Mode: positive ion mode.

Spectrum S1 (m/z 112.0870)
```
55.0544|10 C4H7+ (CH3N3 lost);
62.0343|3;
70.0653|33 C4H8N+ (CH2N2 lost);
75.9678|3;
83.0855|22;
94.0123|5;
95.0604|27 C5H7N2+ (NH3 lost);
96.0443|18;
100.9877|3;
112.0869|100 precursor
```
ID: Likely formula C5H9N3 ([M+H]+, ion C5H10N3+). It comes off at 8.5 min.
Chance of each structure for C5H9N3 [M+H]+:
- 2,5-dihydropyrrole-1-carboximidamide, N=C(N)N1CC=CC1 (0.23)
- 5-imino-3,4-dihydro-2H-pyridin-6-amine, N=C1CCCN=C1N (0.13)
- 6-methyl-4,5-dihydropyrimidin-2-amine, CC1=NC(N)=NCC1 (0.07)
- not listed (0.57)

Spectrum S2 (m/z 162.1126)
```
60.0811|29 C3H10N+;
85.0284|9 C4H5O2+ (C3H11NO lost);
102.0915|11 C5H12NO+ (C2H4O2 lost);
103.0390|44 C4H7O3+ (C3H9N lost);
117.0457|1;
120.0036|3;
125.9958|1;
162.1126|100 precursor
```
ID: The ion is C7H16NO3+. It comes off at 8.7 min.

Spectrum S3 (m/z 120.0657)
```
56.0498|47 C3H6N+ (CH2O2 + H2O lost);
57.0337|3;
72.0809|1;
74.0601|100 C3H8NO+ (CH2O2 lost);
76.0396|1;
84.0444|4 C4H6NO+ (2 H2O lost);
102.0550|24 C4H8NO2+ (H2O lost);
102.9119|1;
120.0657|8 precursor
```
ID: Likely formula C4H9NO3 ([M+H]+, ion C4H10NO3+). It comes off at 8.7 min.

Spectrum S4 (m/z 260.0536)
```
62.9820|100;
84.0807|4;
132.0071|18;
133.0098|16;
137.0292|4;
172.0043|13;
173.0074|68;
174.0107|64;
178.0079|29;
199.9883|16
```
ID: Unknown. It comes off at 8.7 min.

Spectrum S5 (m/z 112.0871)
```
54.9838|2;
55.0544|10 C4H7+ (CH3N3 lost);
68.0496|9 C4H6N+ (CH4N2 lost);
70.0652|28 C4H8N+ (CH2N2 lost);
83.0855|23;
95.0603|25 C5H7N2+ (NH3 lost);
96.0444|20;
112.0869|100 precursor
```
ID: Likely formula C5H9N3 ([M+H]+, ion C5H10N3+). It comes off at 8.8 min.
Chance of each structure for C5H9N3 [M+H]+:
- 2,5-dihydropyrrole-1-carboximidamide, N=C(N)N1CC=CC1 (0.23)
- 5-imino-3,4-dihydro-2H-pyridin-6-amine, N=C1CCCN=C1N (0.13)
- 6-methyl-4,5-dihydropyrimidin-2-amine, CC1=NC(N)=NCC1 (0.07)
- not listed (0.57)

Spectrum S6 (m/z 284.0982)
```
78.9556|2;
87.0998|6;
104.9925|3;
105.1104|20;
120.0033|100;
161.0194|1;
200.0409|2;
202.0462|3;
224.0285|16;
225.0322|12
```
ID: Unassigned. It comes off at 9.1 min.

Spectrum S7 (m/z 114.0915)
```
70.0653|100 C4H8N+ (C2H4O lost);
74.0787|1;
87.0820|1;
114.0933|1
```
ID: Likely formula C6H11NO ([M+H]+, ion C6H12NO+). It comes off at 9.2 min.
Chance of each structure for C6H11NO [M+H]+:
- 2,4,5-trimethyl-2,5-dihydro-1,3-oxazole, CC1=NC(C)OC1C (0.26)
- not listed (0.74)

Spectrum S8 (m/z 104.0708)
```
58.0653|18 C3H8N+ (CH2O2 lost);
60.0811|100 C3H10N+ (CO2 lost);
62.9820|88;
64.0159|5;
69.0336|4 C4H5O+ (H2O + NH3 lost);
86.0600|9 C4H8NO+ (H2O lost);
87.0442|8 C4H7O2+ (NH3 lost);
87.0631|6
```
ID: Likely formula C4H9NO2 ([M+H]+, ion C4H10NO2+). It comes off at 9.2 min.
Chance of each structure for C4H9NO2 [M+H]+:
- gamma-Aminobutyric acid, NCCCC(=O)O (0.27)
- 2-aminobutyric acid, CCC(N)C(=O)O (0.03)
- not listed (0.70)

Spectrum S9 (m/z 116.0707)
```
70.0652|100 C4H8N+ (CH2O2 lost);
73.0751|1;
87.0821|1;
116.0709|30 precursor
```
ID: Likely formula C5H9NO2 ([M+H]+, ion C5H10NO2+). Class: Carboxylic acids and derivatives. It comes off at 9.4 min.
Chance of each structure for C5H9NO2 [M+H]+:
- Proline, O=C(O)C1CCCN1 (0.38)
- Allylglycine, C=CCC(N)C(=O)O (0.03)
- not listed (0.59)

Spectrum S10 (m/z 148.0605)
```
56.0497|3 C3H6N+ (C2H4O4 lost);
62.9820|28;
84.0444|100 C4H6NO+ (CH2O2 + H2O lost);
85.0282|2 C4H5O2+ (CH5NO2 lost);
102.0550|23 C4H8NO2+ (CH2O2 lost);
130.0500|15 C5H8NO3+ (H2O lost);
148.0605|3 precursor
```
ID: glutamic acid, C5H9NO4, [M+H]+, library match (level 2). SMILES NC(CCC(=O)O)C(=O)O. It comes off at 9.5 min.

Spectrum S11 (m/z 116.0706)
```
70.0652|100 C4H8N+ (CH2O2 lost);
87.0821|1;
116.0709|28 precursor
```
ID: Likely formula C5H9NO2 ([M+H]+, ion C5H10NO2+). Class: Carboxylic acids and derivatives. It comes off at 9.7 min.
Chance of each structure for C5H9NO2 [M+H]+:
- Proline, O=C(O)C1CCCN1 (0.38)
- Allylglycine, C=CCC(N)C(=O)O (0.03)
- not listed (0.59)

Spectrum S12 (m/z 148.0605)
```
56.0498|2 C3H6N+ (C2H4O4 lost);
62.9820|27;
84.0444|100 C4H6NO+ (CH2O2 + H2O lost);
85.0285|2 C4H5O2+ (CH5NO2 lost);
102.0551|26 C4H8NO2+ (CH2O2 lost);
130.0500|17 C5H8NO3+ (H2O lost);
148.0603|4 precursor
```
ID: glutamic acid, C5H9NO4, [M+H]+, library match (level 2). SMILES NC(CCC(=O)O)C(=O)O. It comes off at 9.7 min.

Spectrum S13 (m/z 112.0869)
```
55.0546|12 C4H7+ (CH3N3 lost);
68.0495|5 C4H6N+ (CH4N2 lost);
70.0652|24 C4H8N+ (CH2N2 lost);
83.0604|3 C4H7N2+ (CH3N lost);
83.0855|37;
85.0756|2;
95.0236|2;
95.0604|50 C5H7N2+ (NH3 lost);
96.0443|13;
112.0868|100 precursor
```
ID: Likely formula C5H9N3 ([M+H]+, ion C5H10N3+). It comes off at 9.7 min.
Chance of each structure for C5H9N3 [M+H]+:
- 2,5-dihydropyrrole-1-carboximidamide, N=C(N)N1CC=CC1 (0.23)
- 5-imino-3,4-dihydro-2H-pyridin-6-amine, N=C1CCCN=C1N (0.13)
- 6-methyl-4,5-dihydropyrimidin-2-amine, CC1=NC(N)=NCC1 (0.07)
- not listed (0.57)

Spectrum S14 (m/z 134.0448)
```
70.0288|6 C3H4NO+ (CH2O2 + H2O lost);
74.0237|100 C2H4NO2+ (C2H4O2 lost);
87.0819|24;
88.0393|69 C3H6NO2+ (CH2O2 lost);
105.0927|7;
116.0344|9 C4H6NO3+ (H2O lost);
116.0799|9;
117.0642|5;
124.0794|4;
134.0451|5 precursor
```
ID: [M+H]+ of C4H7NO4: Aspartic acid, NC(CC(=O)O)C(=O)O. Class: Carboxylic acids and derivatives. It comes off at 9.8 min.
Chance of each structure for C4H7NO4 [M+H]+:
- Aspartic acid, NC(CC(=O)O)C(=O)O (0.94)
- not listed (0.06)

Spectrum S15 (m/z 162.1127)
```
60.0810|5 C3H10N+;
62.9819|4;
70.0651|6 C4H8N+ (C3H8O3 lost);
86.0602|7 C4H8NO+ (C3H8O2 lost);
98.0601|100 C5H8NO+ (C2H8O2 lost);
103.0391|6 C4H7O3+ (C3H9N lost);
116.0706|33 C5H10NO2+ (C2H6O lost);
144.0656|14;
145.0963|5;
162.1129|21 precursor
```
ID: The ion is C7H16NO3+. It comes off at 9.8 min.

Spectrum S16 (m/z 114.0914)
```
70.0652|100 C4H8N+ (C2H4O lost);
87.0820|1
```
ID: Likely formula C6H11NO ([M+H]+, ion C6H12NO+). It comes off at 9.9 min.
Chance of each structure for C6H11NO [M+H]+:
- 2,4,5-trimethyl-2,5-dihydro-1,3-oxazole, CC1=NC(C)OC1C (0.26)
- not listed (0.74)

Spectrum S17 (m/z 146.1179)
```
58.0654|3;
72.0808|100 C4H10N+ (C3H6O2 lost);
75.0917|6;
84.0807|4 C5H10N+ (C2H6O2 lost);
87.0546|2;
93.1038|2;
104.9923|11;
112.1120|27;
129.1385|13
```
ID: The ion is C7H16NO2+. It comes off at 9.9 min.

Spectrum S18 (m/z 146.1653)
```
58.0653|5 C3H8N+ (C4H12N2 lost);
72.0808|100 C4H10N+ (C3H10N2 lost);
75.0916|6 C3H11N2+ (C4H9N lost);
84.0807|4;
87.0538|2;
104.8481|1;
104.9926|9;
112.1120|25;
129.1386|10 C7H17N2+ (NH3 lost);
146.1651|8 precursor
```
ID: Neutral formula C7H19N3 ([M+H]+); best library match spermidine, SMILES NCCCCNCCCN. It comes off at 10.0 min.

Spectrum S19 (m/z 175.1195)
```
60.0559|49;
70.0653|100 C4H8N+;
72.0808|17 C4H10N+;
74.0238|32;
88.0394|29;
98.0601|17 C5H8NO+ (CH7N3O lost);
98.9842|19;
116.0708|78 C5H10NO2+ (CH5N3 lost);
157.1072|21;
175.1189|40 precursor
```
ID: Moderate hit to Arginine, N=C(N)NCCCC(N)C(=O)O; C6H14N4O2 as [M+H]+. The formula is firmer than the structure. It comes off at 10.1 min.

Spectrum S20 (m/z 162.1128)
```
60.0809|15 C3H10N+;
85.0283|10 C4H5O2+ (C3H11NO lost);
86.0602|28 C4H8NO+ (C3H8O2 lost);
98.0600|38 C5H8NO+ (C2H8O2 lost);
103.0390|32 C4H7O3+ (C3H9N lost);
116.0706|13 C5H10NO2+ (C2H6O lost);
138.9928|17;
144.0655|8;
145.0961|10;
162.1130|100 precursor
```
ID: The ion is C7H16NO3+. Class: Organonitrogen compounds. It comes off at 10.1 min.

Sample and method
Organism: Mus musculus
Instrument: Q Exactive
Sample metadata: material: bone marrow-derived macrophages; method: Q Exactive; 13C6-glucose labelling
Study: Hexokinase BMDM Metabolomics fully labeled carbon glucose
Keywords: Hexokinase
MassIVE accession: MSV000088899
